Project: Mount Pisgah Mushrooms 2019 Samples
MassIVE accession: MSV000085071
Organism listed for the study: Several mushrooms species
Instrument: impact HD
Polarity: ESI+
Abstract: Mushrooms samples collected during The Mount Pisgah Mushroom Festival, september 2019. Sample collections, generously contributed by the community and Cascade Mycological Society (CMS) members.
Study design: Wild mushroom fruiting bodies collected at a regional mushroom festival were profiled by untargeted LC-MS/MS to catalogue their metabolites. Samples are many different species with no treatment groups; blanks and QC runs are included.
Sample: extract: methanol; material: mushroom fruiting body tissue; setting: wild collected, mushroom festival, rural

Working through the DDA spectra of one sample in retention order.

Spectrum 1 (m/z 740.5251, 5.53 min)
81.0400 (51)
109.0735 (51)
263.2237 (66)
306.2686 (64)
337.2654 (48)
599.5026 (1000) C39H67O4+
600.5067 (449)
601.5089 (119)
737.5004 (43)
738.5129 (43)
ID: phosphatidylethanolamine; PE 36:4; C41H74NO8P; [M+H]+.

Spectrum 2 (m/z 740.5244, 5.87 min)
263.2220 (95) C14H31O4+
306.2696 (50)
337.2658 (56)
599.5019 (1000) C39H67O4+
600.5063 (445)
601.5085 (124)
ID: Lipid: PE 36:4 (C41H74NO8P, [M+H]+).

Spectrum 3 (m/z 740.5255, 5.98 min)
123.0920 (45)
263.2227 (77) C14H31O4+
306.2676 (65)
461.1982 (64)
599.5024 (1000) C39H67O4+
600.5060 (498)
601.5165 (96) C39H69O4+
738.6281 (50)
ID: Level 3: PE 36:4 | C41H74NO8P | [M+H]+.

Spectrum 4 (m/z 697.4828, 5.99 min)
123.0920 (78)
154.9870 (63)
263.2222 (147) C14H31O4+
337.2640 (194)
338.2676 (60)
455.2948 (55)
599.5026 (1000) C39H67O4+
600.5057 (499)
601.5105 (95)
695.4600 (61)
ID: C39H70O8P+; most likely C39H69O8P as [M+H]+. No structure assigned. Likely class: Glycerophospholipids.

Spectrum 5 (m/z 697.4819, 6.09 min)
95.0571 (75)
123.0913 (64)
154.9876 (60)
245.2085 (68)
263.2219 (209) C14H31O4+
337.2613 (214)
338.2681 (94)
599.5020 (1000) C39H67O4+
600.5054 (438)
601.5089 (118)
ID: C39H70O8P+; most likely C39H69O8P as [M+H]+. No structure assigned. Likely class: Glycerophospholipids.

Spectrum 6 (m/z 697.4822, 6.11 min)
81.0411 (74)
95.0580 (75)
109.0748 (74)
154.9886 (60) C6H4O3P+
245.2080 (60)
263.2234 (223)
337.2646 (167)
599.5023 (1000) C39H67O4+
600.5067 (596)
601.5095 (110)
ID: C39H70O8P+; most likely C39H69O8P as [M+H]+. No structure assigned. Likely class: Glycerophospholipids.

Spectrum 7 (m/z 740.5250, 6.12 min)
81.0404 (48)
95.0585 (56)
263.2251 (83)
306.2698 (62)
337.2606 (79)
461.2035 (56)
599.5026 (1000) C39H67O4+
600.5046 (508)
601.5127 (99)
738.6262 (112)
ID: Fragments are those of a phosphatidylethanolamine. Mass fits PE 36:4, C41H74NO8P, as [M+H]+.

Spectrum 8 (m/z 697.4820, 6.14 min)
95.0581 (75)
109.0749 (99)
123.0924 (41)
151.1258 (54)
245.2100 (74) C14H29O3+
263.2229 (166) C14H31O4+
337.2632 (118)
599.5027 (1000) C39H67O4+
600.5079 (510) C39H68O4+•
601.5081 (73)
ID: C39H70O8P+; most likely C39H69O8P as [M+H]+. No structure assigned. Likely class: Glycerophospholipids.

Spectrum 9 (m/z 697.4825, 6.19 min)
95.0569 (80)
109.0746 (65)
123.0913 (56)
154.9888 (47) C6H4O3P+
245.2135 (57)
263.2230 (187) C14H31O4+
337.2654 (158)
599.5023 (1000) C39H67O4+
600.5065 (508)
601.5106 (109)
ID: C39H70O8P+; most likely C39H69O8P as [M+H]+. No structure assigned. Likely class: Glycerophospholipids.

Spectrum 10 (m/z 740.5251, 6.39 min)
124.9117 (62)
381.2912 (85)
461.1999 (254)
599.5026 (1000) C39H67O4+
600.5037 (408)
601.5042 (58)
738.6251 (142)
ID: phosphatidylethanolamine; PE 36:4; C41H74NO8P; [M+H]+. Sum composition; the individual chains are not resolved.

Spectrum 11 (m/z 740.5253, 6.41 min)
124.9125 (79)
263.2190 (94)
461.1987 (278)
462.1986 (87)
474.3686 (72) C26H53NO4P+
599.5028 (1000) C39H67O4+
600.5082 (470)
601.5099 (98)
737.5052 (59)
738.6270 (164)
ID: phosphatidylethanolamine; PE 36:4; C41H74NO8P; [M+H]+.

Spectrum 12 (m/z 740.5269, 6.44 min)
124.9111 (76)
135.0953 (61)
263.2218 (80) C14H31O4+
461.2009 (466)
462.2021 (119)
474.3799 (80)
599.5025 (1000) C39H67O4+
600.5048 (414)
601.5116 (83)
738.6204 (203)
ID: Fragments are those of a phosphatidylethanolamine. Mass fits PE 36:4, C41H74NO8P, as [M+H]+.

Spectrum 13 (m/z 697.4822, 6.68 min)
95.0586 (69)
121.0766 (49)
137.1095 (47)
245.2116 (65) C14H29O3+
263.2219 (176) C14H31O4+
264.2301 (60)
337.2637 (169)
599.5032 (1000) C39H67O4+
600.5049 (530)
601.5143 (105)
ID: C39H70O8P+; most likely C39H69O8P as [M+H]+. No structure assigned. Likely class: Glycerophospholipids.

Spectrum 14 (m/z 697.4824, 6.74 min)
95.0576 (110)
123.0918 (71)
137.1088 (80)
154.9890 (58) C6H4O3P+
263.2236 (175)
337.2643 (151)
338.2694 (71)
599.5032 (1000) C39H67O4+
600.5060 (437)
601.5065 (108)
ID: C39H70O8P+; most likely C39H69O8P as [M+H]+. No structure assigned. Likely class: Glycerophospholipids.

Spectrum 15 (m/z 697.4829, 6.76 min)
95.0591 (63)
109.0743 (51)
154.9869 (71)
245.2099 (65) C14H29O3+
263.2230 (145) C14H31O4+
337.2636 (195)
338.2659 (57)
599.5027 (1000) C39H67O4+
600.5063 (461)
601.5090 (99)
ID: C39H70O8P+; most likely C39H69O8P as [M+H]+. No structure assigned. Likely class: Glycerophospholipids.

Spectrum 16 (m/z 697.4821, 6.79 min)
95.0577 (66)
109.0757 (78)
123.0905 (62)
135.0911 (60)
163.1267 (63)
263.2232 (156)
337.2649 (156)
599.5028 (1000) C39H67O4+
600.5057 (488)
601.5124 (131)
ID: C39H70O8P+; most likely C39H69O8P as [M+H]+. No structure assigned. Likely class: Glycerophospholipids.

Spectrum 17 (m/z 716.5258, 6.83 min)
81.0398 (76)
120.9406 (130)
263.2238 (116) C17H29NO+•
575.5010 (1000) C37H67O4+
576.5048 (494)
577.5123 (102)
599.5023 (808)
600.5085 (279)
621.4850 (823) C34H70O7P+
622.4906 (315)
ID: Fragments are those of a phosphatidylethanolamine. Mass fits PE 34:2, C39H74NO8P, as [M+H]+.

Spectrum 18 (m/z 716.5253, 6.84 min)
120.9410 (102)
263.2226 (101) C14H31O4+
306.2682 (59)
575.5029 (1000) C37H67O4+
576.5040 (445)
577.5079 (99)
599.5042 (375)
600.5090 (129)
621.4861 (380) C34H70O7P+
622.4883 (149)
ID: [M+H]+ of PE 34:2, C39H74NO8P (rule-based lipid annotation).

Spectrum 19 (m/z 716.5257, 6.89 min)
95.0573 (53)
239.2215 (59)
263.2224 (77) C14H31O4+
306.2674 (41)
575.5020 (1000) C37H67O4+
576.5046 (465)
577.5092 (96)
599.5046 (141)
600.5052 (49)
621.4843 (157) C34H70O7P+
ID: PE 34:2, C39H74NO8P, [M+H]+; phosphatidylethanolamine by its class-specific fragments.

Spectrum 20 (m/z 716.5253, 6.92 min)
123.0920 (41)
239.2220 (55)
263.2233 (60)
306.2665 (47)
575.5021 (1000) C37H67O4+
576.5050 (431)
577.5081 (105)
599.5021 (96)
621.4863 (90) C34H70O7P+
ID: PE 34:2, C39H74NO8P, [M+H]+; phosphatidylethanolamine by its class-specific fragments.

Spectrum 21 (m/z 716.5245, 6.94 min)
95.0575 (47)
239.2216 (41)
263.2234 (62)
306.2670 (49)
575.5018 (1000) C37H67O4+
576.5061 (464)
577.5081 (94)
599.5027 (96)
621.4844 (105) C34H70O7P+
ID: PE 34:2, C39H74NO8P, [M+H]+; phosphatidylethanolamine by its class-specific fragments. Only the total of carbons and double bonds is known.

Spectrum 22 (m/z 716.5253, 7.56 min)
120.9401 (209)
137.0337 (90)
263.2234 (178) C17H29NO+•
575.5027 (1000) C37H67O4+
576.5055 (532)
577.5100 (171)
599.5021 (597)
600.5074 (186)
621.4833 (646) C34H70O7P+
622.4897 (214)
ID: Fragments are those of a phosphatidylethanolamine. Mass fits PE 34:2, C39H74NO8P, as [M+H]+. Only the total of carbons and double bonds is known.

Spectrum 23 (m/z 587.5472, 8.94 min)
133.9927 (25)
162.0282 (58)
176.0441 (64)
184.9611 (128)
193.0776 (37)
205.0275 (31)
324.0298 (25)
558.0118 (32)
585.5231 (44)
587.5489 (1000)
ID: Unknown.

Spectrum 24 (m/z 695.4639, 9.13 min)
120.9405 (332)
176.0459 (127) C10H8O3+•
226.9311 (111)
575.5039 (706) C35H68NaO4+
576.5073 (401)
577.5196 (118)
597.4837 (1000) C37H66NaO4+
598.4883 (542)
599.4948 (191)
695.4628 (546) precursor
ID: Lipid PA 34:2 (C37H69O8P, [M+Na]+); chains and positions are not fixed.
